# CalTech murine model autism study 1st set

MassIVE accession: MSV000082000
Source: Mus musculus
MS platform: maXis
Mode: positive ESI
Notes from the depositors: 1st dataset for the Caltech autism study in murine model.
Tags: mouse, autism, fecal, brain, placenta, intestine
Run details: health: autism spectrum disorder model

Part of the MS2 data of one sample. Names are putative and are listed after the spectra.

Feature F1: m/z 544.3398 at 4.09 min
86.097		22
104.108		23
125.000		34
146.985		26
184.073		1000 "C5H15NO4P+"
185.075		42
337.278		21
542.323		75
544.342		546 "C28H51NO7P+ precursor"
Feature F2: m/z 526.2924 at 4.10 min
93.070		19 "C7H9+"
95.086		10
119.086		15
129.065		8
131.085		20 "C10H11+"
135.114		12
143.080		10
145.103		17
147.113		9
155.008		12
157.101		14
173.021		10
187.148		10
198.050		12
216.059		20
311.233		14
354.279		34 "C24H36NO+"
385.272		384 "C25H37O3+"
386.274		90
387.275		11
465.246		10
481.231		17 "C25H38O7P+ (C2H7N lost)"
483.240		9
508.281		156 "C27H43NO6P+ (H2O lost)"
509.283		45
523.341		11
524.275		56
526.293		1000 "C27H45NO7P+ precursor"
Feature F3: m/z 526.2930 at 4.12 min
79.053		19 "C6H7+"
91.055		19 "C7H7+"
93.069		31 "C7H9+"
95.084		14
98.984		15
104.107		20 "C5H14NO+"
117.069		19 "C9H9+"
119.085		20 "C9H11+"
129.068		18
142.021		14
155.009		15 "C3H8O5P+"
155.086		17
184.073		54 "C5H15NO4P+"
185.078		18
186.079		25
216.064		28
293.221		19 "C15H34O3P+"
311.235		22
354.277		54
385.274		374 "C25H37O3+"
386.277		77
481.225		19
508.284		160 "C27H43NO6P+ (H2O lost)"
509.285		31
523.347		120
524.286		29
524.355		25
526.291		1000
Feature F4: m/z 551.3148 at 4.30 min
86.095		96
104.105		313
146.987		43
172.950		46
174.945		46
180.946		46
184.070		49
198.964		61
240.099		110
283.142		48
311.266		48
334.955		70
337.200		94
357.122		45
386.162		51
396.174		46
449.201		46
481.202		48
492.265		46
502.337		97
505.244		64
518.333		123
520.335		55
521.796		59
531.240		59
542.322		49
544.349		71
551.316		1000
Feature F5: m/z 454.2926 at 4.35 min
216.065		47
282.279		86 "C18H36NO+"
283.287		19
313.274		940 "C19H37O3+"
314.277		105
315.285		34
393.239		99 "C19H38O6P+ (C2H7NO lost)"
436.281		372 "C21H43NO6P+ (H2O lost)"
437.284		53
454.292		1000 "C21H45NO7P+ precursor"
Feature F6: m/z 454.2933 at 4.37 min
216.063		34
282.277		77 "C18H36NO+"
283.282		30
313.273		1000 "C19H37O3+"
314.276		151
315.276		24
393.240		43 "C19H38O6P+ (C2H7NO lost)"
394.245		20
436.280		263 "C21H43NO6P+ (H2O lost)"
437.288		58
454.294		906 "C21H45NO7P+ precursor"
Feature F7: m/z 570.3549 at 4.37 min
86.097		23
104.106		260 "C5H14NO+"
105.109		24
124.999		67 "C2H6O4P+"
184.073		808 "C5H15NO4P+"
185.074		68
258.111		35 "C15H16NO3+"
387.295		18
552.341		43 "C30H51NO6P+ (H2O lost)"
568.339		400
570.356		1000 "C30H53NO7P+ precursor"
Feature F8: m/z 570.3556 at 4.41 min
81.006		29
103.850		25
104.106		317 "C5H14NO+"
105.109		43
167.074		33
184.073		1000 "C5H15NO4P+"
185.078		36
216.982		21
226.016		35
258.108		21
311.102		22
313.270		53
387.290		25
511.872		25
515.830		25
525.498		26
534.279		26
535.267		21
550.336		23
567.319		35
568.341		353
570.357		980 "C30H53NO7P+ precursor"
Feature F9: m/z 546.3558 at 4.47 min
86.100		17
104.106		163 "C5H14NO+"
105.106		26
124.998		55 "C2H6O4P+"
166.063		14
184.072		711 "C5H15NO4P+"
185.075		42
363.289		22
526.326		16
526.808		25
528.342		29 "C28H51NO6P+ (H2O lost)"
544.346		74
546.355		1000 "C28H53NO7P+ precursor"
Feature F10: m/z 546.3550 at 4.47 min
104.107		225 "C5H14NO+"
125.000		70 "C2H6O4P+"
184.073		576 "C5H15NO4P+"
185.076		29
258.109		16
526.301		22
526.989		22
528.341		33 "C28H51NO6P+ (H2O lost)"
529.353		13
544.333		101
546.354		1000 "C28H53NO7P+ precursor"
Feature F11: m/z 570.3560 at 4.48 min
86.096		86 "C5H12N+"
104.048		23
104.107		357 "C5H14NO+"
105.106		44
125.002		57
162.945		26
184.073		969 "C5H15NO4P+"
185.071		38
258.106		54
313.248		30
313.268		36
364.125		35
387.291		26
473.697		26
478.073		23
509.271		140
526.504		33
534.149		35
534.284		71
535.289		26
550.269		35
552.339		26
552.359		24
555.296		29
567.305		24
567.352		35
568.337		355
570.352		1000 "C30H53NO7P+ precursor"
Feature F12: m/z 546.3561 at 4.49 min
86.096		27
104.107		276 "C5H14NO+"
125.004		23
146.981		47
184.073		770 "C5H15NO4P+"
185.076		62
240.062		17
258.109		30
361.280		17
363.292		20
404.143		16
469.243		17
476.725		16
485.264		26
498.266		16
508.806		22
509.269		20
518.308		33
526.317		20
528.351		45
529.346		27
544.334		86
546.355		1000 "C28H53NO7P+ precursor"
Feature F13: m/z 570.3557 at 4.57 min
86.096		31
104.106		389 "C5H14NO+"
105.109		46
124.998		70
162.934		25
184.073		1000 "C5H15NO4P+"
203.179		21
272.107		21
283.931		25
331.220		25
387.289		38
440.197		28
459.247		21
482.731		28
493.280		25
518.324		26
531.498		21
552.360		37
568.335		95
570.354		962 "C30H53NO7P+ precursor"
Feature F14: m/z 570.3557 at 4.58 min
104.106		221 "C5H14NO+"
124.998		17
184.035		12
184.072		453 "C5H15NO4P+"
184.114		11
185.076		38
258.107		15
331.209		11
412.179		9
478.270		12
483.244		12
496.783		9
509.262		15
509.348		9
526.298		20
532.031		9
534.281		15
535.299		15
536.296		13
544.779		9
550.264		11
552.287		10
552.344		60 "C30H51NO6P+ (H2O lost)"
553.280		17
553.354		12
568.342		49
568.701		9
570.357		1000 "C30H53NO7P+ precursor"
Feature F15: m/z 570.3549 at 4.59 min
104.106		196 "C5H14NO+"
124.998		26 "C2H6O4P+"
166.060		14
176.997		11
184.073		564 "C5H15NO4P+"
185.079		32
215.184		12
258.109		18
388.115		12
510.263		23
518.327		19
526.508		15
568.336		65
570.354		1000 "C30H53NO7P+ precursor"
Feature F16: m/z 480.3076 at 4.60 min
83.078		63
104.106		99 "C5H14NO+"
125.130		48
147.116		48 "C11H15+"
184.075		48 "C12H10NO+"
192.069		87
198.045		65
217.102		55
229.075		94
250.974		55
265.258		84
277.123		51
287.923		80
339.238		48
339.289		663 "C21H39O3+"
340.278		99
367.851		84
370.939		65
376.156		55
380.908		48
416.713		101
418.070		60
419.253		77 "C21H40O6P+ (C2H7NO lost)"
422.221		77
430.184		58
462.296		361 "C23H45NO6P+ (H2O lost)"
463.134		58
480.309		1000 "C23H47NO7P+ precursor"
Feature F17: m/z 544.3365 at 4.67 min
86.093		61
104.107		358 "C5H14NO+"
105.111		45
124.996		35
146.981		136 "C2H5NaO4P+"
162.952		25
184.073		297
194.008		20
198.967		39
239.979		17
240.102		41
339.218		32
339.291		76 "C24H37N+•"
357.232		23
469.270		17
485.264		524 "C23H43NaO7P+ (C3H9N lost)"
486.178		21
486.264		176
487.267		31
491.215		17
504.274		17
524.277		25
541.276		17
541.326		173
541.835		226
542.008		18
542.339		33
544.338		1000 "C26H52NNaO7P+ precursor"
Feature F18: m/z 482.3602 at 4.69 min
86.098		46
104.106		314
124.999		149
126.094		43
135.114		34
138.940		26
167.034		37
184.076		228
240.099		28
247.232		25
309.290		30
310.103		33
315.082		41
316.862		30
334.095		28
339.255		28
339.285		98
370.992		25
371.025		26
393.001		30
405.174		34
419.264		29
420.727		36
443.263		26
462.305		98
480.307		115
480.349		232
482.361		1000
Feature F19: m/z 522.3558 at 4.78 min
86.097		19
104.106		193 "C5H14NO+"
105.110		22
124.998		35 "C2H6O4P+"
184.073		705 "C5H15NO4P+"
185.076		34
186.076		24
339.290		15
504.340		36 "C26H51NO6P+ (H2O lost)"
522.355		1000 "C26H53NO7P+ precursor"
Feature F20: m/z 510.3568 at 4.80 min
93.056		44
104.107		34 "C5H14NO+"
125.000		38 "C2H6O4P+"
146.964		41
169.015		50
184.074		449 "C12H10NO+"
186.073		28
202.073		35
215.190		49
215.970		35
294.979		43
337.214		30 "C16H34O5P+"
355.224		31 "C16H36O6P+"
357.242		38
366.189		35
368.997		28
374.877		33
393.256		37 "C23H38O3P+"
395.878		66
439.103		41
444.835		27
464.058		31
466.032		27
471.487		55
492.358		50
493.343		28
508.325		28
510.356		1000 "C25H53NO7P+ precursor"
Feature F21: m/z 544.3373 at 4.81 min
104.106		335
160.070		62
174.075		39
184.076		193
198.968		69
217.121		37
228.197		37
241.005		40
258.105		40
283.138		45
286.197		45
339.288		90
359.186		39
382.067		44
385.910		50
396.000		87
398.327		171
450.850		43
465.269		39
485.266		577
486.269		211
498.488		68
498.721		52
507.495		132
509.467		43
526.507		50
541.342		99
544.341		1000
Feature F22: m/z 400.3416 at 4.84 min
79.018		11 "C5H3O+"
80.948		10
85.027		145 "C4H5O2+"
114.011		22
144.106		10
163.112		16 "C11H15O+"
199.073		22
209.148		11
256.985		16
264.268		15 "C18H34N+"
291.158		17
298.140		14
299.164		35
301.169		16
313.076		16
313.198		17
320.172		13
332.866		13
341.176		10
341.269		44 "C20H37O4+ (C3H9N lost)"
341.841		13
347.035		11
365.201		18
366.179		11
367.214		15
377.198		21
394.719		11
400.341		1000 "C23H46NO4+ precursor"

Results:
F1 (544.3398): Ion C28H51NO7P+, likely [M+H]+ of C28H50NO7P; structure open. Class: Glycerophospholipids. Estimated probability 0.95.
F2 (526.2924): Level 3: LPE 22:6 | C27H44NO7P | [M+H]+. Double-bond position and branching are not determined.
F3 (526.2930): Ion formula C27H45NO7P+; adduct and structure open. Class: Glycerophospholipids. Estimated probability 1.00.
F4 (551.3148): Unassigned.
F5 (454.2926): Lipid: LPE 16:0 (C21H44NO7P, [M+H]+).
F6 (454.2933): LPE 16:0, C21H44NO7P, [M+H]+; lysophosphatidylethanolamine by its class-specific fragments. Branching and the place of the chain on the backbone are not determined.
F7 (570.3549): Fragments are those of a lysophosphatidylcholine. Mass fits LPC 22:5, C30H52NO7P, as [M+H]+.
F8 (570.3556): [M+H]+ of LPC 22:5, C30H52NO7P (rule-based lipid annotation).
F9 (546.3558): LPC 20:3, C28H52NO7P, [M+H]+; lysophosphatidylcholine by its class-specific fragments. The chain is known only by its carbons and double bonds.
F10 (546.3550): Level 3: LPC 20:3 | C28H52NO7P | [M+H]+.
F11 (570.3560): Fragments are those of a lysophosphatidylcholine. Mass fits LPC 22:5, C30H52NO7P, as [M+H]+. Double-bond position and branching are not determined.
F12 (546.3561): Ion C28H53NO7P+, likely [M+H]+ of C28H52NO7P; structure open. Class: Glycerophospholipids. Estimated probability 0.97.
F13 (570.3557): [M+H]+ of LPC 22:5, C30H52NO7P (rule-based lipid annotation).
F14 (570.3557): [M+H]+ of LPC 22:5, C30H52NO7P (rule-based lipid annotation).
F15 (570.3549): LPC 22:5, C30H52NO7P, [M+H]+; lysophosphatidylcholine by its class-specific fragments. The chain is known only by its carbons and double bonds.
F16 (480.3076): Ion formula C23H47NO7P+; adduct and structure open. Class: Glycerophospholipids.
F17 (544.3365): Ion C26H52NNaO7P+, likely [M+Na]+ of C26H52NO7P; structure open. Class: Glycerophospholipids. Estimated probability 0.94.
F18 (482.3602): No confident match or formula.
F19 (522.3558): Level 3: LPC 18:1 | C26H52NO7P | [M+H]+. The chain is known only by its carbons and double bonds.
F20 (510.3568): Lipid: LPC 17:0 (C25H52NO7P, [M+H]+). Branching and the place of the chain on the backbone are not determined.
F21 (544.3373): Unknown.
F22 (400.3416): Ion formula C23H46NO4+; adduct and structure open. Class: Fatty Acyls.
